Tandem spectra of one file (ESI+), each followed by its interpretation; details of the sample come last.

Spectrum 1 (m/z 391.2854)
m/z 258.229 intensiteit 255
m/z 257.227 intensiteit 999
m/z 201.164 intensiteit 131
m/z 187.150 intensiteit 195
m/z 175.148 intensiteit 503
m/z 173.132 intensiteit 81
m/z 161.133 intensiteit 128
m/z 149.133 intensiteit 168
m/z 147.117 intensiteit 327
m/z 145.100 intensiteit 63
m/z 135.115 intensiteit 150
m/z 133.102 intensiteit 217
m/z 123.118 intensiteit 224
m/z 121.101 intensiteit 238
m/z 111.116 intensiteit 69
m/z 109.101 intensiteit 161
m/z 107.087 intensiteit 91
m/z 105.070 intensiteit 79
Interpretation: Ion C24H39O4+, likely [M+H]+ of C24H38O4; structure open. Likely class: Prenol lipids. Estimated probability 0.96. tR 494 s.
Candidates for C24H38O4 [M+H]+, with the chance of each: CC(C)C1=CC2=CCC3C(C)(C(=O)OCCOCCO)CCCC3(C)C2CC1, p=0.22; COCC(O)COC(=O)C1(C)CCCC2(C)C3CCC(C(C)C)=CC3=CCC12, p=0.07; CC12CCC3C(CCC4C(C)(C(=O)OCCCCO)CCCC34C)(CC1=O)C2, p=0.06; other, p=0.65
Assigned peaks: 105.070: C8H9+; 109.101: C8H13+; 111.116: C8H15+; 121.101: C9H13+; 133.102: C10H13+; 147.117: C11H15+; 149.133: C11H17+; 161.133: C12H17+; 173.132: C13H17+; 175.148: C13H19+; 201.164: C15H21+; 257.227: C19H29+

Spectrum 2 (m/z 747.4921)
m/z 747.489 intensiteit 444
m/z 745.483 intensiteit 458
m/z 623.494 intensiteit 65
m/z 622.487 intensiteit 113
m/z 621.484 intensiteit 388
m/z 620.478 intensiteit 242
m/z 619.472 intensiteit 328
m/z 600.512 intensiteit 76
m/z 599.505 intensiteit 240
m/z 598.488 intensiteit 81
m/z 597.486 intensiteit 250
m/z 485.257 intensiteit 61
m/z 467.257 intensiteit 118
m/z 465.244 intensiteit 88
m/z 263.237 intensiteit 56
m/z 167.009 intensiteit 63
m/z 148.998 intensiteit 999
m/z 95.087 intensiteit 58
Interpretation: [M+Na]+ of C41H73O8P: CCCCCC=CCC=CCCCCCCCC(=O)OCC(COP(=O)(O)OCC)OC(=O)CCCCCCCC=CCC=CCCCCC, or an isomer much like it. Estimated probability 0.98. tR 640 s.
Candidates for C41H73O8P [M+Na]+, with the chance of each: CCCCCC=CCC=CCCCCCCCC(=O)OCC(COP(=O)(O)OCC)OC(=O)CCCCCCCC=CCC=CCCCCC, p=0.36; CCCCCC=CCC=CCC=CCC=CCCCC(=O)OC(COC(=O)CCCCCCCCCCCCCCC)COP(=O)(O)OCC, p=0.09; CCCCC=CCC=CCCCCCCCC(=O)OCC(COP(=O)(O)OCC)OC(=O)CCCCCCCC=CCC=CCCCCCC, p=0.03; other, p=0.52
Assigned peaks: 148.998: C2H7NaO4P+; 167.009: C2H9NaO5P+; 263.237: C18H31O+; 467.257: C25H40O6P+; 599.505: C39H67O4+

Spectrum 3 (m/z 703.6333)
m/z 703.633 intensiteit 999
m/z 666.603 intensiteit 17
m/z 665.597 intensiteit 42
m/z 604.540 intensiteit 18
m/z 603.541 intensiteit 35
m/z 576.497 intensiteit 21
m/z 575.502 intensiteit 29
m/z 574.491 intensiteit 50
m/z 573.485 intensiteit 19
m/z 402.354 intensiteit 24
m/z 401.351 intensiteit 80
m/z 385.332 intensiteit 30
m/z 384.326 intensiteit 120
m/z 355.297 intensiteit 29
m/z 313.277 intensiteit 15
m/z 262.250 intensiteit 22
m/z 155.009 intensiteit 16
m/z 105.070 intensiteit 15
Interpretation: Ion C42H84N2NaO4+, likely [M+Na]+ of C42H84N2O4; structure open. Likely class: Fatty Acyls. This ion alone may not settle the call. Estimated probability 0.93. tR 578 s.
Assigned peaks: 105.070: C8H9+; 313.277: C22H35N+•; 401.351: C24H46N2NaO+; 573.485: C35H66NaO4+; 575.502: C35H68NaO4+; 576.497: C34H67NNaO4+; 703.633: C42H84N2NaO4+ precursor

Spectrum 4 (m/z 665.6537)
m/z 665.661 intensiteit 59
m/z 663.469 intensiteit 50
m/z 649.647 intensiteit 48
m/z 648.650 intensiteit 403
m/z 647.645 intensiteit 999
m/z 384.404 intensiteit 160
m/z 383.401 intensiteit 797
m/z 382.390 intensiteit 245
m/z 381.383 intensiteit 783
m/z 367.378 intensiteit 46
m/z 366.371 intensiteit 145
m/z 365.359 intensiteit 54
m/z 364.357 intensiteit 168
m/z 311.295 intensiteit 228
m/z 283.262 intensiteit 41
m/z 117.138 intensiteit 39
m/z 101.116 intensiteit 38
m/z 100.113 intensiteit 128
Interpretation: Ion C42H85N2O3+, likely [M+H]+ of C42H84N2O3; structure open. Likely class: Fatty Acyls. Estimated probability 0.99. tR 679 s.
Candidates for C42H84N2O3 [M+H]+, with the chance of each: CCCCCCCCCCCCCCCCCC(=O)NCCCCCCNC(=O)CCCCCCCCCCC(O)CCCCCC (in silico), p=0.19; other, p=0.81
Assigned peaks: 100.113: C6H14N+; 311.295: C20H39O2+; 364.357: C24H46NO+; 381.383: C24H49N2O+; 383.401: C24H51N2O+; 647.645: C42H83N2O2+ (H2O lost); 665.661: C42H85N2O3+ precursor

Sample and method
Source given for the study: food metagenome
MS platform: maXis
Study design: A large collection of diverse food and beverage samples analysed by untargeted LC-MS/MS under the Global FoodOmics protocol. The data are used to build a food chemical inventory and molecular family trees (Qemistree). There is no experimental intervention.
Material: conventional grapefruit; peel only (Trader Joes)
Method: dilution 1x
Dataset: GFOP - subsets - Qemistree
MassIVE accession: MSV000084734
